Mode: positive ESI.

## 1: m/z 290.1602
273.1328:15 C13H21O6+
255.1218:8 C13H19O5+
237.1131:10 C13H17O4+
227.1280:33 C12H19O4+
185.1173:17 C10H17O3+
169.0861:100 C9H13O3+
167.1068:19 C10H15O2+
139.1113:9 C9H15O+
127.0757:34 C7H11O2+
101.0602:14 C5H9O2+
Result: Composition C13H24NO6+; not identified further. Retention time: 95 s.

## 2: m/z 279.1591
279.1563:97 C16H23O4+ (precursor)
261.2234:26
252.9261:27
243.1376:31 C16H19O2+
201.0459:29
165.0706:39 C13H9+
149.0237:100 C8H5O3+
123.0804:41 C8H11O+
121.1012:31 C9H13+
95.0859:29 C7H11+
Result: Composition C16H23O4+; not identified further. Retention time: 139 s.

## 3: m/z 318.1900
265.8880:6
264.8859:7
219.8103:6
167.8024:6
157.0860:39 C8H13O3+
125.0598:10 C7H9O2+
115.0755:28 C6H11O2+
101.0601:11 C5H9O2+
99.0443:100 C5H7O2+
97.0650:47 C6H9O+
Result: Ion C15H28NO6+, likely [M+NH4]+ of C15H24O6; structure open. Retention time: 149 s.

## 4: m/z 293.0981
293.0946:5
275.0726:4
247.0936:6 C9H15N2O6+
160.0606:100 C6H10NO4+
132.0657:56 C5H10NO3+
123.0807:5 C8H11O+
114.0552:5 C5H8NO2+
105.0337:8 C7H5O+
Result: Best structure, with high confidence: EDTA, O=C(O)CN(CCN(CC(=O)O)CC(=O)O)CC(=O)O (C10H16N2O8, [M+H]+). Retention time: 161 s.
Structure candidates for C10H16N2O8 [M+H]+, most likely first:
  EDTA, O=C(O)CN(CCN(CC(=O)O)CC(=O)O)CC(=O)O 0.90
  none of these 0.10

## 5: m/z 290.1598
272.1283:17
230.1263:15
227.1281:31 C12H19O4+
198.0838:17
185.1174:15 C10H17O3+
169.0860:100 C9H13O3+
167.1065:16 C10H15O2+
127.0754:31 C7H11O2+
121.0842:17
120.0811:22 C8H10N+
Result: Composition C13H24NO6+; not identified further. Retention time: 162 s.

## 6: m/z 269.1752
269.1748:63 C15H25O4+ (precursor)
251.1643:35 C15H23O3+
233.1540:26 C15H21O2+
209.1538:100 C13H21O2+
165.1640:80 C12H21+
163.1483:42 C12H19+
153.0912:24 C9H13O2+
123.1170:32 C9H15+
109.1014:47 C8H13+
95.0857:25 C7H11+
Result: Composition C15H25O4+; not identified further. Retention time: 165 s.

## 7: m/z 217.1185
175.9862:14
175.1119:30
173.0809:16 C8H13O4+
172.0971:70 C8H14NO3+
155.0704:23 C8H11O3+
154.1228:16
138.0915:100 C8H12NO+
123.0806:26 C8H11O+
111.0680:25
98.0602:92 C5H8NO+
Result: Composition C9H17N2O4+; not identified further. Retention time: 256 s.

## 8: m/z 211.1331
211.1326:43 C12H19O3+ (precursor)
193.1226:47 C12H17O2+
175.1119:13 C12H15O+
165.1275:14 C11H17O+
151.1120:100 C10H15O+
147.1170:32 C11H15+
123.1170:7 C9H15+
123.0806:11 C8H11O+
119.0857:7 C9H11+
107.0857:6 C8H11+
Result: Ion C12H19O3+, likely [M+H]+ of C12H18O3; structure open. Retention time: 269 s.

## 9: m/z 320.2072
167.1068:8 C10H15O2+
139.0760:8 C8H11O2+
127.0754:28 C7H11O2+
123.0809:18 C8H11O+
113.0599:100 C6H9O2+
111.0810:11 C7H11O+
101.0599:17 C5H9O2+
99.0809:10 C6H11O+
99.0443:15 C5H7O2+
97.0652:19 C6H9O+
Result: Ion C15H30NO6+, likely [M+NH4]+ of C15H26O6; structure open. Retention time: 280 s.
Structure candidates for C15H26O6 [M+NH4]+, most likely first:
  CC1(C)OCC(C2OC(C)(C)OC2C2COC(C)(C)O2)O1 0.21
  none of these 0.79

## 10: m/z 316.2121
316.2121:100 C16H30NO5+ (precursor)
128.1070:3 C7H14NO+
123.1170:17 C9H15+
102.0916:67 C5H12NO+
Result: Ion C16H30NO5+, likely [M+H]+ of C16H29NO5; structure open. Retention time: 298 s.
Structure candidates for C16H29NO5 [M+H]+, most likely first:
  COC(=O)CCC(=O)OCCN1C(C)(C)CC(O)CC1(C)C 0.11
  CC1(C)CC(OC(=O)CCCC(=O)O)CC(C)(C)N1CCO (in silico) 0.03
  COC(=O)CCC(=O)OC1CC(C)(C)N(CCO)C(C)(C)C1 (in silico) 0.03
  none of these 0.83

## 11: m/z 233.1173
233.1173:100 C14H17O3+ (precursor)
215.1068:92 C14H15O2+
205.1225:33 C13H17O2+
197.0963:14 C14H13O+
191.1069:20 C12H15O2+
187.1119:50 C13H15O+
149.0598:21 C9H9O2+
135.0806:15 C9H11O+
111.0443:27 C6H7O2+
105.0337:66 C7H5O+
Result: Composition C14H17O3+; not identified further. Retention time: 352 s.

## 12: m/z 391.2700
391.2708:68 C21H35N4O3+ (precursor)
373.2599:40 C21H33N4O2+
307.2131:100 C16H27N4O2+
289.2025:42 C16H25N4O+
149.0234:7 C8H5O3+
Result: Ion C21H35N4O3+, likely [M+H]+ of C21H34N4O3; structure open. Retention time: 408 s.
Structure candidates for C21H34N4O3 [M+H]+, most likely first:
  CCCCC(=O)Nc1cc(NC(=O)CCCC)c(NC(=O)CCCC)cc1N (in silico) 0.13
  CC(C)(C)C(=O)Nc1cc(NC(=O)C(C)(C)C)c(NC(=O)C(C)(C)C)cc1N (in silico) 0.05
  none of these 0.82

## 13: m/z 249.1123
249.1127:21 C14H17O4+ (precursor)
231.1020:7 C14H15O3+
221.1175:17 C13H17O3+
203.1070:23 C13H15O2+
189.0913:9 C12H13O2+
175.1119:14 C12H15O+
175.0757:30 C11H11O2+
149.0599:100 C9H9O2+
121.0286:8 C7H5O2+
99.0443:10 C5H7O2+
Result: Composition C14H17O4+; not identified further. Retention time: 419 s.

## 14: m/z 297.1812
279.2326:12
279.1957:8
253.1914:48 C14H25N2O2+
196.0971:100 C10H14NO3+
195.1132:11 C10H15N2O2+
140.1436:15 C9H18N+
123.1171:13 C9H15+
112.0396:11 C5H6NO2+
105.0336:9 C7H5O+
102.0916:53 C5H12NO+
Result: Composition C15H25N2O4+; not identified further. Retention time: 430 s.

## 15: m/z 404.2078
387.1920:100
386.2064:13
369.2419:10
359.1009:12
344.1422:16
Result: No annotation. Retention time: 432 s.

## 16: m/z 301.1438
301.1434:38 C18H21O4+ (precursor)
255.1383:84 C17H19O2+
237.1276:47 C17H17O+
209.1326:40 C16H17+
197.0812:26 C10H13O4+
161.0599:43 C10H9O2+
139.0755:42 C8H11O2+
133.0649:100 C9H9O+
115.0545:46 C9H7+
111.0807:37 C7H11O+
Result: Composition C18H21O4+; not identified further. Retention time: 433 s.

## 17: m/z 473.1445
473.1449:100 C24H25O10+ (precursor)
429.1185:54 C22H21O9+
403.1029:14 C20H19O9+
385.0927:10 C20H17O8+
193.0497:9 C10H9O4+
149.0234:3 C8H5O3+
Result: Composition C24H25O10+; not identified further. Retention time: 437 s.

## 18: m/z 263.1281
245.1541:10
217.1226:11 C14H17O2+
203.0706:25 C12H11O3+
189.1277:9 C13H17O+
189.0914:19 C12H13O2+
185.0600:31 C12H9O2+
177.0913:8 C11H13O2+
149.0600:100 C9H9O2+
121.0286:8 C7H5O2+
113.0600:8 C6H9O2+
Result: Composition C15H19O4+; not identified further. Retention time: 446 s.

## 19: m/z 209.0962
209.0963:100 C15H13O+ (precursor)
194.0728:4
191.1432:4
191.0857:4 C15H11+
181.1015:6 C14H13+
131.0493:89 C9H7O+
105.0337:8 C7H5O+
103.0544:22 C8H7+
Result: Ion C15H13O+, likely [M+H]+ of C15H12O; structure open. Likely class: Linear 1,3-diarylpropanoids. Retention time: 466 s.
Structure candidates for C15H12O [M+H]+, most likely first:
  Chalcone, O=C(C=Cc1ccccc1)c1ccccc1 0.48
  none of these 0.52

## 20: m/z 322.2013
220.1082:4
170.1178:36 C9H16NO2+
154.1227:18 C9H16NO+
140.1070:21 C8H14NO+
116.0709:5 C5H10NO2+
114.0551:38 C5H8NO2+
107.0493:100 C7H7O+
105.0337:11 C7H5O+
98.0601:5 C5H8NO+
91.0544:6 C7H7+
Result: Composition C18H28NO4+; not identified further. Retention time: 485 s.

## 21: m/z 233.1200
233.1174:100 C14H17O3+ (precursor)
215.1434:5
205.1225:24 C13H17O2+
205.0874:5
191.1069:15 C12H15O2+
187.1119:5 C13H15O+
177.0912:8 C11H13O2+
163.0755:3 C10H11O2+
149.0598:16 C9H9O2+
135.0805:20 C9H11O+
Result: Composition C14H17O3+; not identified further. Retention time: 529 s.

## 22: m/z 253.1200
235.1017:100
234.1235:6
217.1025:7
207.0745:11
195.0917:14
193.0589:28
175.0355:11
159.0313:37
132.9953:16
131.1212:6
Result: Not annotated. Retention time: 549 s.

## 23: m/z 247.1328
247.1358:36 C15H19O3+ (precursor)
229.1226:12 C15H17O2+
219.1383:16 C14H19O2+
201.1276:54 C14H17O+
191.1070:24 C12H15O2+
191.0706:38 C11H11O3+
177.0909:13 C11H13O2+
177.0548:100 C10H9O3+
173.0964:18 C12H13O+
149.0599:17 C9H9O2+
Result: Composition C15H19O3+; not identified further. Retention time: 563 s.

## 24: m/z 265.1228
161.0600:10 C10H9O2+
147.0444:19 C9H7O2+
145.1015:4 C11H13+
145.0651:5 C10H9O+
144.0811:6
143.0858:7 C11H11+
105.0338:100 C7H5O+
91.0544:4 C7H7+
Result: Formula only (level 4): ion C18H17O2+; adduct uncertain. Retention time: 592 s.

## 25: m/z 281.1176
281.1146:5 C18H17O3+ (precursor)
161.0599:25 C10H9O2+
147.0443:24 C9H7O2+
135.0805:5 C9H11O+
105.0337:100 C7H5O+
Result: Composition C18H17O3+; not identified further. Retention time: 595 s.

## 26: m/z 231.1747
231.1744:100 C16H23O+ (precursor)
203.1431:16 C14H19O+
189.1275:10 C13H17O+
175.1119:27 C12H15O+
161.0961:8 C11H13O+
149.0961:6 C10H13O+
147.0805:6 C10H11O+
135.0805:15 C9H11O+
109.1013:8 C8H13+
109.0286:6
Result: Composition C16H23O+; not identified further. Retention time: 598 s.

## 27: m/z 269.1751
195.1381:100 C12H19O2+
193.1589:9 C13H21O+
191.1432:10 C13H19O+
151.1482:16 C11H19+
149.1327:13 C11H17+
139.0755:14 C8H11O2+
137.0961:11 C9H13O+
135.0805:11 C9H11O+
109.1013:19 C8H13+
105.0336:25 C7H5O+
Result: Ion C15H25O4+, likely [M+H]+ of C15H24O4; structure open. Retention time: 610 s.

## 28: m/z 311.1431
311.1434:100 C23H19O+ (precursor)
293.1333:15 C23H17+
233.0962:19 C17H13O+
220.0883:21 C16H12O+•
205.1012:23 C16H13+
167.0856:21 C13H11+
119.0492:15 C8H7O+
107.0493:55 C7H7O+
105.0337:91 C7H5O+
91.0544:84 C7H7+
Result: Composition C23H19O+; not identified further. Retention time: 611 s.

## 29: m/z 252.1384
252.1388:100 C17H18NO+ (precursor)
220.1124:47 C16H14N+
117.0701:22 C9H9+
Result: Composition C17H18NO+; not identified further. Retention time: 614 s.

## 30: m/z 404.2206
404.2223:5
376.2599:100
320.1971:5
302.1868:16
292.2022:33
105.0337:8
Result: No confident match or formula. Retention time: 645 s.

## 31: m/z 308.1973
308.1975:100 C16H26N3O3+ (precursor)
291.1712:3 C16H23N2O3+
290.1881:3 C16H24N3O2+
225.1236:2 C11H17N2O3+
224.1396:34 C11H18N3O2+
207.1129:53 C11H15N2O2+
140.1435:4 C9H18N+
102.0916:4 C5H12NO+
Result: Composition C16H26N3O3+; not identified further. Retention time: 668 s.

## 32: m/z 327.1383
327.1385:41 C23H19O2+ (precursor)
249.0914:48 C17H13O2+
207.1171:31 C16H15+
205.1013:6 C16H13+
171.0444:10 C11H7O2+
129.0701:27 C10H9+
105.0337:100 C7H5O+
91.0545:37 C7H7+
Result: Ion C23H19O2+, likely [M+H]+ of C23H18O2; structure open. Retention time: 669 s.
Structure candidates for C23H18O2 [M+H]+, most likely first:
  (2,5-diphenyl-2,3-dihydrofuran-4-yl)-phenylmethanone, O=C(C1=C(c2ccccc2)OC(c2ccccc2)C1)c1ccccc1 0.10
  (2-benzoyl-3-phenylcyclopropyl)-phenylmethanone, O=C(c1ccccc1)C1C(C(=O)c2ccccc2)C1c1ccccc1 0.08
  (1-benzoyl-2-phenylcyclopropyl)-phenylmethanone, O=C(c1ccccc1)C1(C(=O)c2ccccc2)CC1c1ccccc1 0.05
  none of these 0.77

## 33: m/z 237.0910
237.0914:100 C16H13O2+ (precursor)
219.1173:8
219.0806:5 C16H11O+
209.0964:6 C15H13O+
195.0364:15
191.0858:5 C15H11+
145.0650:4 C10H9O+
117.0701:7 C9H9+
116.9682:13
105.0338:17 C7H5O+
Result: Composition C16H13O2+; not identified further. Retention time: 687 s.

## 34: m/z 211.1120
211.1120:45 C15H15O+ (precursor)
193.1014:7 C15H13+
105.0701:12 C8H9+
91.0544:100 C7H7+
Result: Ion C15H15O+, likely [M+H]+ of C15H14O; structure open. Retention time: 689 s.

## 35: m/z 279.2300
279.2322:100 C18H31O2+ (precursor)
261.2215:11 C18H29O+
247.0734:6
223.1228:6
149.0236:4
143.0467:4
139.1119:5 C9H15O+
137.0962:12 C9H13O+
109.1014:4 C8H13+
105.0337:6 C7H5O+
Result: Composition C18H31O2+; not identified further. Retention time: 692 s.

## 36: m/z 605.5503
605.5503:100 C39H73O4+ (precursor)
265.2526:17 C18H33O+
149.1327:9 C11H17+
135.1169:14 C10H15+
123.1169:14 C9H15+
121.1012:16 C9H13+
111.1170:12 C8H15+
109.1013:28 C8H13+
97.1013:20 C7H13+
95.0857:36 C7H11+
Result: Composition C39H73O4+; not identified further. Likely class: Glycerolipids. Retention time: 698 s.

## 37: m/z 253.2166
253.2162:100 C16H29O2+ (precursor)
235.2057:32 C16H27O+
221.1170:25
217.1954:40 C16H25+
207.2110:23 C15H27+
133.0650:46
123.1170:33 C9H15+
109.1013:46 C8H13+
105.0337:33
95.0857:52 C7H11+
Result: Composition C16H29O2+; not identified further. Retention time: 737 s.

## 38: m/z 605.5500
605.5504:100 C39H73O4+ (precursor)
265.2527:19 C18H33O+
247.2420:7 C18H31+
135.1169:16 C10H15+
123.1169:15 C9H15+
121.1013:14 C9H13+
111.1170:12 C8H15+
109.1013:28 C8H13+
97.1013:24 C7H13+
95.0857:36 C7H11+
Result: Ion C39H73O4+, likely [M+H-H2O]+ of C39H74O5; structure open. Retention time: 756 s.

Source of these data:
Sample origin: Homo sapiens
Instrument: LTQ Orbitrap Velos
Sample: extract: MPLEx chloroform/methanol, lipid phase; treatment: mock infection; method: lipidomics, positive mode, LC-MS/MS, LTQ Orbitrap Velos; time: 36 h; material: primary human airway epithelial cells
Project: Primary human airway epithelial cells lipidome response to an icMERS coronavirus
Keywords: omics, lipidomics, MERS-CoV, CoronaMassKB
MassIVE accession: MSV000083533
